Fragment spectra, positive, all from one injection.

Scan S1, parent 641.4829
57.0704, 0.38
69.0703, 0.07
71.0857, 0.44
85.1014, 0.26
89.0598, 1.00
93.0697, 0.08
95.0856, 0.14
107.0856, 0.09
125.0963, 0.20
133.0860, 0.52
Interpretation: C33H69O11+; most likely C33H68O11 as [M+H]+. No structure assigned. Likely class: Organooxygen compounds. RT 7.1 min.
Possible structures for C33H68O11 [M+H]+ (probability): C13-Alcohol-10-ethoxylate, CCCCCCCCCCCCCOCCOCCOCCOCCOCCOCCOCCOCCOCCOCCO, p=30%; CC(C)CCCCCCCCCCOCCOCCOCCOCCOCCOCCOCCOCCOCCOCCO, p=7%; something else, p=63%

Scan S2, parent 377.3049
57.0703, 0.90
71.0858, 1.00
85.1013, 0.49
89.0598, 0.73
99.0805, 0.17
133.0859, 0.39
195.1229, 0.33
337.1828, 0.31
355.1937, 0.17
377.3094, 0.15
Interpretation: Composition C24H41O3+; not identified further. RT 7.0 min.

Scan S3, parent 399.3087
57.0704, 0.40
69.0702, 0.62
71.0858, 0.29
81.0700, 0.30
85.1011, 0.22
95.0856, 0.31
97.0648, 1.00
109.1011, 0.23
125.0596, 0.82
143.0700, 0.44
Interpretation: Tentative composition C23H43O5+. RT 8.4 min.

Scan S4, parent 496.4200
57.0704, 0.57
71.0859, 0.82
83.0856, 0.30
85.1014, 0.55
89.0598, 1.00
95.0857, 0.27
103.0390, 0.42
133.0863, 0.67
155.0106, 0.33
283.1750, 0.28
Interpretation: Peaks explained: 283.1750 C12H27O7+, 103.0390 C4H7O3+, 85.1014 C6H13+, 83.0856 C6H11+, 71.0859 C5H11+, 57.0704 C4H9+. C26H58NO7+; most likely C26H54O7 as [M+NH4]+. No structure assigned. Likely class: Organooxygen compounds. RT 7.3 min.
Possible structures for C26H54O7 [M+NH4]+ (probability): 3,6,9,12,15,18-Hexaoxadotriacontan-1-ol, CCCCCCCCCCCCCCOCCOCCOCCOCCOCCOCCO, p=48%; something else, p=52%

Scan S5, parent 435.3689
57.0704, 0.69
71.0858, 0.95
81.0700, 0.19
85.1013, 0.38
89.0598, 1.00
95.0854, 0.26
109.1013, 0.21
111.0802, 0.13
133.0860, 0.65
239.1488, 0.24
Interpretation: Assigned ions: 239.1488 C10H23O6+, 109.1013 C8H13+, 95.0854 C7H11+, 85.1013 C6H13+, 71.0858 C5H11+, 57.0704 C4H9+. C24H51O6+; most likely C24H50O6 as [M+H]+. No structure assigned. Likely class: Organooxygen compounds. RT 7.3 min.
Possible structures for C24H50O6 [M+H]+ (probability): CCCCCCCCCCCCCCOCCOCCOCCOCCOCCO, p=53%; something else, p=47%

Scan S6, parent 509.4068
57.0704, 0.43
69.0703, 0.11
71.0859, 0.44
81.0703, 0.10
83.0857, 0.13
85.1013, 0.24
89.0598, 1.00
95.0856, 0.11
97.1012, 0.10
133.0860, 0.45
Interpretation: Assigned ions: 85.1013 C6H13+, 71.0859 C5H11+, 57.0704 C4H9+. Composition C27H57O8+; not identified further. Likely class: Organooxygen compounds. RT 7.2 min.

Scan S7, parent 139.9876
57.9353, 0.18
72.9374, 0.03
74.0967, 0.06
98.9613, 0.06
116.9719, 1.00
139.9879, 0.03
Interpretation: No confident match or formula. RT 8.4 min.

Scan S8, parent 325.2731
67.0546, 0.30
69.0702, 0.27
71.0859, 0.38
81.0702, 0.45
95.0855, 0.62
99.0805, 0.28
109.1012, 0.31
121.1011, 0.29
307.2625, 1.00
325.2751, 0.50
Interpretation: Composition C20H37O3+; not identified further. RT 7.5 min.

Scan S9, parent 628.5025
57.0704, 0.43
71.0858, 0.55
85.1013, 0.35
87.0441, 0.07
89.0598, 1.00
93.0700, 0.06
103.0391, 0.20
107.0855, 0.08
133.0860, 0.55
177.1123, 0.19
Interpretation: Main product ions: 89.0598 C4H9O2+, 71.0858 C5H11+, 57.0704 C4H9+. C32H70NO10+; most likely C32H66O10 as [M+NH4]+. No structure assigned. Likely class: Organooxygen compounds. RT 7.2 min.
Possible structures for C32H66O10 [M+NH4]+ (probability): CCCCCCCCCCCCCCOCCOCCOCCOCCOCCOCCOCCOCCOCCO, p=50%; something else, p=50%

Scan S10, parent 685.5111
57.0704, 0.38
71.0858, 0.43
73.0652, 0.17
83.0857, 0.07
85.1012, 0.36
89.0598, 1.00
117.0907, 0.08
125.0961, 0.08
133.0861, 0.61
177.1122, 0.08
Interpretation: Fragment formulas: 177.1122 C8H17O4+, 89.0598 C4H9O2+, 85.1012 C6H13+, 73.0652 C4H9O+, 71.0858 C5H11+, 57.0704 C4H9+. C35H73O12+; most likely C35H72O12 as [M+H]+. No structure assigned. Likely class: Organooxygen compounds. RT 7.1 min.
Possible structures for C35H72O12 [M+H]+ (probability): CCCCCCCCCCCCCOCCOCCOCCOCCOCCOCCOCCOCCOCCOCCOCCO, p=30%; CC(C)CCCCCCCCCCOCCOCCOCCOCCOCCOCCOCCOCCOCCOCCOCCO, p=9%; CCCCCCC(C)CCCCCOCCOCCOCCOCCOCCOCCOCCOCCOCCOCCOCCO (in silico), p=3%; something else, p=58%

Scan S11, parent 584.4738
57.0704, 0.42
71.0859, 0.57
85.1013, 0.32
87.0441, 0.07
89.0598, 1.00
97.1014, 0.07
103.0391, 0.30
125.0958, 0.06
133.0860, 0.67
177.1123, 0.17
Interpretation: Peaks explained: 89.0598 C4H9O2+, 71.0859 C5H11+, 57.0704 C4H9+. C30H66NO9+; most likely C30H62O9 as [M+NH4]+. No structure assigned. Likely class: Organooxygen compounds. RT 7.3 min.
Possible structures for C30H62O9 [M+NH4]+ (probability): CCCCCCCCCCCCCCOCCOCCOCCOCCOCCOCCOCCOCCO, p=50%; something else, p=50%

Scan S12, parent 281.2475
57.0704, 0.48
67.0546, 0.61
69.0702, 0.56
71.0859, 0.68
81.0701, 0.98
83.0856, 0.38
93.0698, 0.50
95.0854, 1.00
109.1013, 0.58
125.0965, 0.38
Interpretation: Level 3: C18H32O2 | [M+H]+ | FA 18:2 or isomer. Ambiguous: Chaulmoogric Acid fits too. Belongs to fatty acid. RT 6.5 min.

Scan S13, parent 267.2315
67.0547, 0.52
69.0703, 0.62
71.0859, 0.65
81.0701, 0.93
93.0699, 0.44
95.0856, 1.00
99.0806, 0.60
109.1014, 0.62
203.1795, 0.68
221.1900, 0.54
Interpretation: Fragment formulas: 203.1795 C15H23+, 95.0856 C7H11+, 81.0701 C6H9+, 71.0859 C5H11+. Composition C17H31O2+; not identified further. RT 6.3 min.

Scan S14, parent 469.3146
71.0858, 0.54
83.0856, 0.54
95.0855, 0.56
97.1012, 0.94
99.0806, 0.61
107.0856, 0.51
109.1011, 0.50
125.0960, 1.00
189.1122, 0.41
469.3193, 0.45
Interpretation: Level 4: C26H44O7 | [M+H]+. RT 6.3 min.

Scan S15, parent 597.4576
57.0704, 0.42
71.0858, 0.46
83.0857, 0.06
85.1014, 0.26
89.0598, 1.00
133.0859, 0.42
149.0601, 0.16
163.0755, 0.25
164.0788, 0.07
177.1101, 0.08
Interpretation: Peaks explained: 89.0598 C4H9O2+, 71.0858 C5H11+, 57.0704 C4H9+. Composition C31H65O10+; not identified further. Likely class: Organooxygen compounds. RT 7.1 min.

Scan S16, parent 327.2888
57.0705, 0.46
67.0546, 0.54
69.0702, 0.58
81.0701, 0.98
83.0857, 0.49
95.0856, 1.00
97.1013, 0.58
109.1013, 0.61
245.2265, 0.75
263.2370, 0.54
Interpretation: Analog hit: FA 18:2 ethyl ester | [M+H]+ | delta +18.0106 | +H2O. Ion formula C20H39O3+. Most simply water added: a hydrated form, or a less dehydrated ion of the same compound, position undetermined. The scaffold is a hypothesis. RT 7.0 min.

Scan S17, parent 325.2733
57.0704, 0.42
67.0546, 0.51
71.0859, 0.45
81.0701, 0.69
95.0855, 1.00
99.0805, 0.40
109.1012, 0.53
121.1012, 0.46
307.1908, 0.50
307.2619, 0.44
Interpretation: Fragments: 95.0855 C7H11+, 81.0701 C6H9+. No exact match. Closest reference: 8-hydroxy-8-(3-octyloxiran-2-yl)octanoic acid, CCCCCCCCC1OC1C(O)CCCCCCC(=O)O ([M+H-H2O]+ 297.2424), shifted by +28.0313 (+C2H4). Ion formula C20H37O3+. Suggests C2H4 more (chain two carbons longer, or two methyls). The formula is firmer than the structure. RT 6.4 min.

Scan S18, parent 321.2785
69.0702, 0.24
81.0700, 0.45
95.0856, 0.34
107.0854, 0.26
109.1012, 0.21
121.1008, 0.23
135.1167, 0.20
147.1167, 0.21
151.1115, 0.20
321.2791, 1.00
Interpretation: Fragments: 107.0854 C8H11+, 95.0856 C7H11+, 81.0700 C6H9+, 69.0702 C5H9+. Composition C21H37O2+; not identified further. RT 7.4 min.

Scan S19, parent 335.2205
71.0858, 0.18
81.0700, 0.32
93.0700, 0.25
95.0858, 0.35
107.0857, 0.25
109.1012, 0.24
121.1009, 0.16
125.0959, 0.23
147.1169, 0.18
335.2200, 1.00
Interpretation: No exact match. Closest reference: FA 18:3;O2 ([M+H-H2O]+ 293.2111), shifted by +42.0106 (+C2H2O). Ion formula C20H31O4+. The scaffold is a hypothesis. RT 6.5 min.

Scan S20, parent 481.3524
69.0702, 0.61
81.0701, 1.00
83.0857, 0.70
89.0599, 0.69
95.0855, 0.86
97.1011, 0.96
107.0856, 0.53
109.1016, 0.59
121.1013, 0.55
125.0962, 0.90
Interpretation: Main product ions: 97.1011 C7H13+, 81.0701 C6H9+. Tentative composition C28H49O6+. RT 6.9 min.

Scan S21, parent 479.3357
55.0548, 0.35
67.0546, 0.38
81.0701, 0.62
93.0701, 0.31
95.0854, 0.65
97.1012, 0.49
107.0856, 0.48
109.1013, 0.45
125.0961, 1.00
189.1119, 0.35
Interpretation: Composition C28H47O6+; not identified further. RT 6.4 min.

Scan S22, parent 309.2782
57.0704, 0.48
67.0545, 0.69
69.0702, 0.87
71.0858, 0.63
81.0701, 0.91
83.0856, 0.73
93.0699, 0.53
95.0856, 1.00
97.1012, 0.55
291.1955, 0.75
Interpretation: Composition C20H37O2+; not identified further. RT 6.4 min.

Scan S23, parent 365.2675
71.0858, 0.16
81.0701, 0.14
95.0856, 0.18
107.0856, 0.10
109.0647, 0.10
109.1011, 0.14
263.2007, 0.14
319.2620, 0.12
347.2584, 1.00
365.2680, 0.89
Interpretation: C22H37O4+; most likely C22H36O4 as [M+H]+. No structure assigned. RT 6.3 min.

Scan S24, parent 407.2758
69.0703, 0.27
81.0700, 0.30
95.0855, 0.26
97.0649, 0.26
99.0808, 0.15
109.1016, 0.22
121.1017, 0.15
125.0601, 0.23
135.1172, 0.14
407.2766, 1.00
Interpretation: Ion C22H40NaO5+; neutral C22H40O5, RDBE 3; structure open. RT 7.0 min.

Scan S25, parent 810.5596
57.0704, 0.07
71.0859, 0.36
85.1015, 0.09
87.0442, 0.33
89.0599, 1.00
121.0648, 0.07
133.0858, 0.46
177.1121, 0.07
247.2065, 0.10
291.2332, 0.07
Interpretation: C41H80NO14+; most likely C41H76O14 as [M+NH4]+. No structure assigned. Likely class: Phenol ethers. RT 6.8 min.
Possible structures for C41H76O14 [M+NH4]+ (probability): CCCCCCCCCc1ccc(OCCOCCOCCOCCOCCOCCOCCOCCOCCOCCOCCOCCOCCO)cc1, p=46%; CCCCCCC(C)(C)c1ccc(OCCOCCOCCOCCOCCOCCOCCOCCOCCOCCOCCOCCOCCO)cc1, p=7%; CCC(C)CCC(CC)c1ccc(OCCOCCOCCOCCOCCOCCOCCOCCOCCOCCOCCOCCOCCO)cc1, p=5%; CCCCCC(C)(CC)c1ccc(OCCOCCOCCOCCOCCOCCOCCOCCOCCOCCOCCOCCOCCO)cc1, p=4%; something else, p=38%

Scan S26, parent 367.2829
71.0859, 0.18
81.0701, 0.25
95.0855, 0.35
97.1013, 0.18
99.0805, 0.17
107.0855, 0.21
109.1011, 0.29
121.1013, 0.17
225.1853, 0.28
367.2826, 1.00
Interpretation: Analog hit: FA 18:2;O | [M+H]+ | delta +70.0419 | +C4H6O. Ion C22H39O4+, neutral C22H38O4. The scaffold is a hypothesis. RT 7.0 min.

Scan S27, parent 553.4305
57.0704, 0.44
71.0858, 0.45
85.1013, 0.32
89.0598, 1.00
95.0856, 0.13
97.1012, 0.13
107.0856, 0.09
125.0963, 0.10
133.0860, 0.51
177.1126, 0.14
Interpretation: Composition C29H61O9+; not identified further. Likely class: Organooxygen compounds. RT 7.1 min.

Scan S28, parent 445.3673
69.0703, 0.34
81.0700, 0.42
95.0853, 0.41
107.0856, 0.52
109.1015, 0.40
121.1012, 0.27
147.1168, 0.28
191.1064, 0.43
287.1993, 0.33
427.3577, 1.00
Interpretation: Main product ions: 427.3577 C29H47O2+, 191.1064 C12H15O2+, 109.1015 C8H13+, 107.0856 C8H11+, 95.0853 C7H11+, 81.0700 C6H9+. C29H49O3+; most likely C29H48O3 as [M+H]+. No structure assigned. Likely class: Steroids and steroid derivatives. RT 6.9 min.

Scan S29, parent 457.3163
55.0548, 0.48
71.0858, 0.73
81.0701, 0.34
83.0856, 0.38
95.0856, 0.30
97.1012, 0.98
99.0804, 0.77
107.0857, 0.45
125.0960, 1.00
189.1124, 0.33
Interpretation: Fragments: 99.0804 C6H11O+, 97.1012 C7H13+, 71.0858 C5H11+. Best formula C25H44O7 as [M+H]+; not identified further. RT 6.4 min.

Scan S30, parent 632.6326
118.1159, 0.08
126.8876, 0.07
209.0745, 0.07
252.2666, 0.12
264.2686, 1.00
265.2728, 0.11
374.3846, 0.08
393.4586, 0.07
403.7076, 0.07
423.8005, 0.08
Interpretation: Cer 18:1;O2/24:0, C42H83NO3, [M+H-H2O]+; ceramide by its class-specific fragments. RT 9.3 min.

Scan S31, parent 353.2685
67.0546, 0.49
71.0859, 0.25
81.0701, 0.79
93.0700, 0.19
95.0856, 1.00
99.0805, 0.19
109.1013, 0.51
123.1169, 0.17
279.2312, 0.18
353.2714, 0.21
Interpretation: Fragments: 109.1013 C8H13+, 95.0856 C7H11+, 81.0701 C6H9+, 67.0546 C5H7+. Composition C21H37O4+; not identified further. RT 6.3 min.

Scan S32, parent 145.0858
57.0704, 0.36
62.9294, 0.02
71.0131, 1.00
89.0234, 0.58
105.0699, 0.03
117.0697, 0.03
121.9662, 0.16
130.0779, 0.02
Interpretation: C7H13O3+; most likely C7H12O3 as [M+H]+. No structure assigned. RT 7.3 min.
Possible structures for C7H12O3 [M+H]+ (probability): butyl 3-oxopropanoate, CCCCOC(=O)CC=O, p=45%; something else, p=55%

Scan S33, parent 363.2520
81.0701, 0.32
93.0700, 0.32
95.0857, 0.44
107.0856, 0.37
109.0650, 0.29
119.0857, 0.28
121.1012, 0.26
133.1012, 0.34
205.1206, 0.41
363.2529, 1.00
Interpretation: Composition C22H35O4+; not identified further. Likely class: Prenol lipids. RT 6.5 min.

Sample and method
Species: Homo sapiens
Mass spectrometer: Q Exactive
Method: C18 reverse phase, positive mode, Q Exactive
Material: stool
Extract: ethanol-water (9:1)
Treatment: sleep restriction/sleep loss
Time: visit 2
Title: ONR Primary - Stool
